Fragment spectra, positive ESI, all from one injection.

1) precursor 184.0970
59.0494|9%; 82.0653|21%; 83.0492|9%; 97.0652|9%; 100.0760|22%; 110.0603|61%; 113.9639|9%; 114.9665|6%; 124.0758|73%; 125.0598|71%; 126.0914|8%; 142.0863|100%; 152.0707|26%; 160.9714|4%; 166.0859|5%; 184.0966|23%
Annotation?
The ion is C9H14NO3+. Estimated probability 0.99. Elutes at 90 s.
Fragment ions: 184.0966 = C9H14NO3+ precursor | 166.0859 = C9H12NO2+ (loss of H2O) | 152.0707 = C8H10NO2+ (loss of CH4O) | 142.0863 = C7H12NO2+ (loss of C2H2O) | 126.0914 = C7H12NO+ (loss of C2H2O2) | 125.0598 = C7H9O2+ (loss of C2H5NO) | 124.0758 = C7H10NO+ (loss of C2H4O2) | 110.0603 = C6H8NO+ (loss of C3H6O2) | 100.0760 = C5H10NO+ (loss of C4H4O2) | 97.0652 = C6H9O+ (loss of C3H5NO2) | 83.0492 = C5H7O+ | 82.0653 = C5H8N+ | 59.0494 = C3H7O+

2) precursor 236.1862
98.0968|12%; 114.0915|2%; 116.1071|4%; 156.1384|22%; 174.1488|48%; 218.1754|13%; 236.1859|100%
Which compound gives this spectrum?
Level 3: related to the [M+H]+ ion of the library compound, CC(NCCCCCC(=O)O)C(O)O, with +C2H6 (+30.0470 Da). So [M+H]+ of C11H25NO4. The scaffold is a hypothesis. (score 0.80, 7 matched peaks). Elutes at 90 s.
Fragment ions: 236.1859 = C11H26NO4+ precursor | 218.1754 = C11H24NO3+ (loss of H2O) | 174.1488 = C9H20NO2+ (loss of C2H6O2) | 156.1384 = C9H18NO+ (loss of C2H8O3) | 114.0915 = C6H12NO+ | 98.0968 = C6H12N+

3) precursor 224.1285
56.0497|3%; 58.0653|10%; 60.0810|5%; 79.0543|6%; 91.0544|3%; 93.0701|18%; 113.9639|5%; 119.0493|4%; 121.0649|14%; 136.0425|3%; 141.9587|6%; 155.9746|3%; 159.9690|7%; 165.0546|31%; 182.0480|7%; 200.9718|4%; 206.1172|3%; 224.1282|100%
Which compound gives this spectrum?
The ion is C12H18NO3+. Estimated probability 1.00. Elutes at 90 s.
Fragment ions: 224.1282 = C12H18NO3+ precursor | 206.1172 = C12H16NO2+ (loss of H2O) | 165.0546 = C9H9O3+ (loss of C3H9N) | 121.0649 = C8H9O+ | 119.0493 = C8H7O+ | 93.0701 = C7H9+ | 91.0544 = C7H7+ | 79.0543 = C6H7+ | 60.0810 = C3H10N+ | 58.0653 = C3H8N+ | 56.0497 = C3H6N+

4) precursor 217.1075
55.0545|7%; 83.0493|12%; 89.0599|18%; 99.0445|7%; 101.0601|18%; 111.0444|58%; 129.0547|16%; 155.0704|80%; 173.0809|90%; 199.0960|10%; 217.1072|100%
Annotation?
The ion is C10H17O5+. Estimated probability 0.99. Elutes at 91 s.
Fragment ions: 217.1072 = C10H17O5+ precursor | 199.0960 = C10H15O4+ (loss of H2O) | 173.0809 = C8H13O4+ (loss of C2H4O) | 155.0704 = C8H11O3+ (loss of C2H6O2) | 129.0547 = C6H9O3+ (loss of C4H8O2) | 111.0444 = C6H7O2+ | 101.0601 = C5H9O2+ | 99.0445 = C5H7O2+ | 89.0599 = C4H9O2+ | 83.0493 = C5H7O+ | 55.0545 = C4H7+

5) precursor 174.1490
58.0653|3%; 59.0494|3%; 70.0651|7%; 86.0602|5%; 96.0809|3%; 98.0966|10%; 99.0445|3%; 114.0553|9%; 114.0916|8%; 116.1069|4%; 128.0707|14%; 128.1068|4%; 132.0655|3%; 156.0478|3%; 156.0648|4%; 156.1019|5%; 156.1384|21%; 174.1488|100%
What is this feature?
Likely formula C9H19NO2 ([M+H]+, ion C9H20NO2+). Estimated probability 0.95. Elutes at 92 s.
Fragment ions: 174.1488 = C9H20NO2+ precursor | 156.1384 = C9H18NO+ (loss of H2O) | 128.1068 = C7H14NO+ (loss of C2H6O) | 116.1069 = C6H14NO+ (loss of C3H6O) | 114.0916 = C6H12NO+ (loss of C3H8O) | 98.0966 = C6H12N+ (loss of C3H8O2) | 96.0809 = C6H10N+ (loss of C3H10O2) | 86.0602 = C4H8NO+ (loss of C5H12O) | 70.0651 = C4H8N+ | 59.0494 = C3H7O+ | 58.0653 = C3H8N+

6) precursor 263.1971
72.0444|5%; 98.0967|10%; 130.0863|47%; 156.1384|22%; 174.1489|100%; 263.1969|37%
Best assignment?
Likely formula C12H26N2O4 ([M+H]+, ion C12H27N2O4+). Estimated probability 0.98. Elutes at 92 s.
Fragment ions: 263.1969 = C12H27N2O4+ precursor | 174.1489 = C9H20NO2+ (loss of C3H7NO2) | 156.1384 = C9H18NO+ | 130.0863 = C6H12NO2+ | 98.0967 = C6H12N+ | 72.0444 = C3H6NO+

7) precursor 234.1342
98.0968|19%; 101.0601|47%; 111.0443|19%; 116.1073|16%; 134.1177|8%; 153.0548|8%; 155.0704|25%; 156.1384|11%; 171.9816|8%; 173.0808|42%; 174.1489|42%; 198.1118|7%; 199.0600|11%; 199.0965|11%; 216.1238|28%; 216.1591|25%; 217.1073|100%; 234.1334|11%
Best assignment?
The ion is C10H20NO5+. Estimated probability 1.00. Elutes at 94 s.
Fragment ions: 234.1334 = C10H20NO5+ precursor | 217.1073 = C10H17O5+ (loss of NH3) | 216.1238 = C10H18NO4+ (loss of H2O) | 199.0965 = C10H15O4+ (loss of H2O + NH3) | 198.1118 = C10H16NO3+ (loss of 2 H2O) | 173.0808 = C8H13O4+ (loss of C2H7NO) | 156.1384 = C9H18NO+ (loss of CH2O4) | 155.0704 = C8H11O3+ (loss of C2H9NO2) | 153.0548 = C8H9O3+ (loss of C2H11NO2) | 134.1177 = C6H16NO2+ | 116.1073 = C6H14NO+ | 111.0443 = C6H7O2+ | 101.0601 = C5H9O2+ | 98.0968 = C6H12N+

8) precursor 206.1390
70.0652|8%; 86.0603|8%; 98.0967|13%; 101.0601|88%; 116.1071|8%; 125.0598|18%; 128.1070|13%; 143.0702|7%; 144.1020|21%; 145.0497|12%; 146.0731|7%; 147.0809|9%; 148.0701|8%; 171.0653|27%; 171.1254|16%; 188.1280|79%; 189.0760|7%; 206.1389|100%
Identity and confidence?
The ion is C9H20NO4+. Estimated probability 0.99. Elutes at 94 s.
Fragment ions: 206.1389 = C9H20NO4+ precursor | 188.1280 = C9H18NO3+ (loss of H2O) | 144.1020 = C7H14NO2+ (loss of C2H6O2) | 143.0702 = C7H11O3+ (loss of C2H9NO) | 128.1070 = C7H14NO+ (loss of C2H6O3) | 125.0598 = C7H9O2+ (loss of C2H11NO2) | 116.1071 = C6H14NO+ (loss of C3H6O3) | 101.0601 = C5H9O2+ | 98.0967 = C6H12N+ | 86.0603 = C4H8NO+ | 70.0652 = C4H8N+

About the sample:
Organism listed for the study: Cyanobacteria
Acquired on: Q Exactive
Preparation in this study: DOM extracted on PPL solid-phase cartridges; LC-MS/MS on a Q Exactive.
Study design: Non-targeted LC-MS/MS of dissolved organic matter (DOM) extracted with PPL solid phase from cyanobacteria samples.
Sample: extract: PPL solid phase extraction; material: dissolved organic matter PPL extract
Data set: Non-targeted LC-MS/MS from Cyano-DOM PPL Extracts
